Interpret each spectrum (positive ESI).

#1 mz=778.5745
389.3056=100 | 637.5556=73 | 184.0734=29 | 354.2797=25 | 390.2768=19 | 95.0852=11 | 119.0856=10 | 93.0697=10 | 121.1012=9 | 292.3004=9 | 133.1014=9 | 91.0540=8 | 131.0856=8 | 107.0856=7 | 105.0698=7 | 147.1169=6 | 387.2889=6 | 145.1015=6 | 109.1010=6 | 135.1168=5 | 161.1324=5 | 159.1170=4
Ion formula C45H81NO7P+; adduct and structure open. Class: Glycerophospholipids. Confidence 1.00. Elutes at 21.8 min.
Annotated peaks: 91.0540 C7H7+ | 93.0697 C7H9+ | 95.0852 C7H11+ | 105.0698 C8H9+ | 107.0856 C8H11+ | 109.1010 C8H13+ | 119.0856 C9H11+ | 121.1012 C9H13+ | 131.0856 C10H11+ | 133.1014 C10H13+ | 135.1168 C10H15+ | 145.1015 C11H13+ | 147.1169 C11H15+ | 159.1170 C12H15+ | 161.1324 C12H17+ | 184.0734 C5H15NO4P+ | 292.3004 C20H38N+ | 354.2797 C24H36NO+ | 387.2889 C25H39O3+ | 389.3056 C25H41O3+ | 390.2768 C20H41NO4P+ | 637.5556 C43H73O3+ (C2H8NO4P lost)

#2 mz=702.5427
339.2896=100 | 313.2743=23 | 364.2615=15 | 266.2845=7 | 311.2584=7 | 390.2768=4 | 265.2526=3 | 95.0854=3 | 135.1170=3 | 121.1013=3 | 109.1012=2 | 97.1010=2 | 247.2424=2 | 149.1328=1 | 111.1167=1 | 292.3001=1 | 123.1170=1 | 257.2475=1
Ion C39H77NO7P+, likely [M+H]+ of C39H76NO7P; structure open. Class: Glycerophospholipids. Confidence 0.99. Elutes at 21.8 min.
Annotated peaks: 266.2845 C18H36N+ | 311.2584 C19H35O3+ | 313.2743 C19H37O3+ | 339.2896 C21H39O3+ | 364.2615 C18H39NO4P+

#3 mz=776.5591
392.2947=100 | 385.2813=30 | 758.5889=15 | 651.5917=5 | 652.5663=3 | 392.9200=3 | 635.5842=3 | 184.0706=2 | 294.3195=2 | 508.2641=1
Ion formula C45H79NO7P+; adduct and structure open. Class: Glycerophospholipids. Confidence 0.94. Elutes at 21.6 min.
Annotated peaks: 392.2947 C27H38NO+

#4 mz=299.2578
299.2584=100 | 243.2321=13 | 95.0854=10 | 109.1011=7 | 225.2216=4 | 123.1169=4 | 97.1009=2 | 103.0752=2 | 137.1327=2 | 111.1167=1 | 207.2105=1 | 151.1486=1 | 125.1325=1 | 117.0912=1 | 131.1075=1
Ion formula C18H35O3+; adduct and structure open. Class: Glycerolipids. Confidence 0.99. Elutes at 22.8 min.
Annotated peaks: 95.0854 C7H11+ | 97.1009 C7H13+ | 103.0752 C5H11O2+ (C13H24O lost) | 109.1011 C8H13+ (C10H22O3 lost) | 111.1167 C8H15+ (C10H20O3 lost) | 117.0912 C6H13O2+ (C12H22O lost) | 123.1169 C9H15+ (C9H20O3 lost) | 125.1325 C9H17+ (C9H18O3 lost) | 131.1075 C7H15O2+ (C11H20O lost) | 137.1327 C10H17+ (C8H18O3 lost) | 151.1486 C11H19+ (C7H16O3 lost) | 207.2105 C15H27+ (C3H8O3 lost) | 225.2216 C15H29O+ (C3H6O2 lost) | 243.2321 C15H31O2+ (C3H4O lost) | 299.2584 C18H35O3+ precursor

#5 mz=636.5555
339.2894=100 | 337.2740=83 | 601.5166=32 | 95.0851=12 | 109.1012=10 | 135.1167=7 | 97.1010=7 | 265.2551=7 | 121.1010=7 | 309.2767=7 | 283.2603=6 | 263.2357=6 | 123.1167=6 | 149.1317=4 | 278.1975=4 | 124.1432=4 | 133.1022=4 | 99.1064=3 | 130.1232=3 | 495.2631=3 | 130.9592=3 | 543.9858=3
[M+NH4]+ of DG 18:1_18:2, C39H70O5 (rule-based lipid annotation). Elutes at 22.5 min.
Annotated peaks: 95.0851 C7H11+ | 97.1010 C7H13+ | 109.1012 C8H13+ | 121.1010 C9H13+ | 123.1167 C9H15+ | 135.1167 C10H15+ | 337.2740 C21H37O3+ | 339.2894 C21H39O3+ | 601.5166 C39H69O4+ (H2O + NH3 lost)

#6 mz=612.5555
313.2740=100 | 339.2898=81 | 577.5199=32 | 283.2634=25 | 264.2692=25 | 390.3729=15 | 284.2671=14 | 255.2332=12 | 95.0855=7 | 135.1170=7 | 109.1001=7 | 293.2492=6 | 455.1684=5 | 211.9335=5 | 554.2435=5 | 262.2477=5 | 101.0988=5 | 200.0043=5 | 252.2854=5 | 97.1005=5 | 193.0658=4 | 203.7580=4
Ion formula C37H74NO5+; adduct and structure open. Class: Glycerolipids. Confidence 1.00. Elutes at 23.3 min.
Annotated peaks: 95.0855 C7H11+ | 97.1005 C7H13+ | 135.1170 C10H15+ | 264.2692 C18H34N+ | 283.2634 C18H35O2+ | 313.2740 C19H37O3+ | 339.2898 C21H39O3+ | 577.5199 C37H69O4+ (H2O + NH3 lost)

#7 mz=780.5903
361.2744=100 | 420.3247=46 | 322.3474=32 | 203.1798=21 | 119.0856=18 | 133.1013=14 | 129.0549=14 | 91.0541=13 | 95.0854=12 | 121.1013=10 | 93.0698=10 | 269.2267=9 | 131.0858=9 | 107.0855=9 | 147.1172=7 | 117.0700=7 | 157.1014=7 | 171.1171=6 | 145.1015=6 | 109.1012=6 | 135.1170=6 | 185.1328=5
Ion formula C45H83NO7P+; adduct and structure open. Class: Glycerophospholipids. Confidence 1.00. Elutes at 23.1 min.
Annotated peaks: 91.0541 C7H7+ | 93.0698 C7H9+ | 95.0854 C7H11+ | 107.0855 C8H11+ | 109.1012 C8H13+ | 117.0700 C9H9+ | 119.0856 C9H11+ | 121.1013 C9H13+ | 129.0549 C6H9O3+ | 131.0858 C10H11+ | 133.1013 C10H13+ | 135.1170 C10H15+ | 145.1015 C11H13+ | 147.1172 C11H15+ | 157.1014 C12H13+ | 171.1171 C13H15+ | 185.1328 C14H17+ | 203.1798 C15H23+ | 269.2267 C20H29+ | 322.3474 C22H44N+ | 361.2744 C23H37O3+

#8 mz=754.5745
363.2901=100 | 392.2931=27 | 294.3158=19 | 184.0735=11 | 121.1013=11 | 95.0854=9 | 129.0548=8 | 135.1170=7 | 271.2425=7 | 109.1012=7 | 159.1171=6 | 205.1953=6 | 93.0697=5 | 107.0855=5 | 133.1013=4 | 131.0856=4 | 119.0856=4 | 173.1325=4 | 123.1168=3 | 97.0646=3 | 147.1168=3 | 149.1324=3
Ion formula C43H81NO7P+; adduct and structure open. Class: Glycerophospholipids. Confidence 1.00. Elutes at 22.6 min.
Annotated peaks: 93.0697 C7H9+ | 95.0854 C7H11+ | 107.0855 C8H11+ | 109.1012 C8H13+ | 121.1013 C9H13+ | 129.0548 C6H9O3+ | 133.1013 C10H13+ | 135.1170 C10H15+ | 159.1171 C12H15+ | 184.0735 C5H15NO4P+ | 205.1953 C15H25+ | 271.2425 C20H31+ | 294.3158 C20H40N+ | 363.2901 C23H39O3+ | 392.2931 C20H43NO4P+

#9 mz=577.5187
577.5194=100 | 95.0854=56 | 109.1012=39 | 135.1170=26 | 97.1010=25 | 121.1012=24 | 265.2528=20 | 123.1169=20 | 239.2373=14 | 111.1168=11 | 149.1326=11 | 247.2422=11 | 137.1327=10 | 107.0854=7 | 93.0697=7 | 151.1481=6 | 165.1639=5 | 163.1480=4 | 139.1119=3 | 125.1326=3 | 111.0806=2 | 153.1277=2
Ion formula C37H69O4+; adduct and structure open. Class: Glycerolipids. Confidence 1.00. Elutes at 23.5 min.
Annotated peaks: 93.0697 C7H9+ | 95.0854 C7H11+ | 97.1010 C7H13+ | 107.0854 C8H11+ | 109.1012 C8H13+ | 111.0806 C7H11O+ | 111.1168 C8H15+ | 121.1012 C9H13+ | 123.1169 C9H15+ | 125.1326 C9H17+ | 135.1170 C10H15+ | 137.1327 C10H17+ | 139.1119 C9H15O+ | 149.1326 C11H17+ | 151.1481 C11H19+ | 153.1277 C10H17O+ | 163.1480 C12H19+ | 165.1639 C12H21+ | 239.2373 C16H31O+ | 247.2422 C18H31+ | 265.2528 C18H33O+ | 577.5194 C37H69O4+ precursor

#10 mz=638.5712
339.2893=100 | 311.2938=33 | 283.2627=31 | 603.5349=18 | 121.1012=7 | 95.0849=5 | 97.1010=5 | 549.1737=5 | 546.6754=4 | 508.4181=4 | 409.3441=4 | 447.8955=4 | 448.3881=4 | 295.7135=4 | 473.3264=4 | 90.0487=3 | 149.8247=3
DG 18:1_18:1, C39H72O5, [M+NH4]+; diacylglycerol by its class-specific fragments. Chain lengths come from the fragments; sn-positions and double-bond positions are open. Elutes at 23.4 min.
Annotated peaks: 95.0849 C7H11+ | 97.1010 C7H13+ | 121.1012 C9H13+ | 283.2627 C18H35O2+ | 311.2938 C20H39O2+ | 339.2893 C21H39O3+ | 603.5349 C39H71O4+ (H2O + NH3 lost)

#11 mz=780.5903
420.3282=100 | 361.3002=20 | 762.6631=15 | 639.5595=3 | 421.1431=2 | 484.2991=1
Ion formula C45H83NO7P+; adduct and structure open. Class: Glycerophospholipids. Confidence 0.90. Elutes at 23.1 min.
Annotated peaks: 420.3282 C29H42NO+

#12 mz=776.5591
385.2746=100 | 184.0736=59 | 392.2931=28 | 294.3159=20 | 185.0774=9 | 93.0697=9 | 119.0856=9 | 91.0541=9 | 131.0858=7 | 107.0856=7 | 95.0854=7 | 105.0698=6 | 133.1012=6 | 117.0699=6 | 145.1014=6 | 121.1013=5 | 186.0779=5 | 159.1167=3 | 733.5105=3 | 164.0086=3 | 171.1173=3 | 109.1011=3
Ion formula C45H79NO7P+; adduct and structure open. Confidence 1.00. Elutes at 21.7 min.
Annotated peaks: 91.0541 C7H7+ | 93.0697 C7H9+ | 95.0854 C7H11+ | 105.0698 C8H9+ | 107.0856 C8H11+ | 117.0699 C9H9+ | 119.0856 C9H11+ | 121.1013 C9H13+ | 131.0858 C10H11+ | 133.1012 C10H13+ | 145.1014 C11H13+ | 184.0736 C5H15NO4P+ | 294.3159 C20H40N+ | 385.2746 C25H37O3+ | 392.2931 C20H43NO4P+

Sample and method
MS platform: LTQ Velos ETD
Sample: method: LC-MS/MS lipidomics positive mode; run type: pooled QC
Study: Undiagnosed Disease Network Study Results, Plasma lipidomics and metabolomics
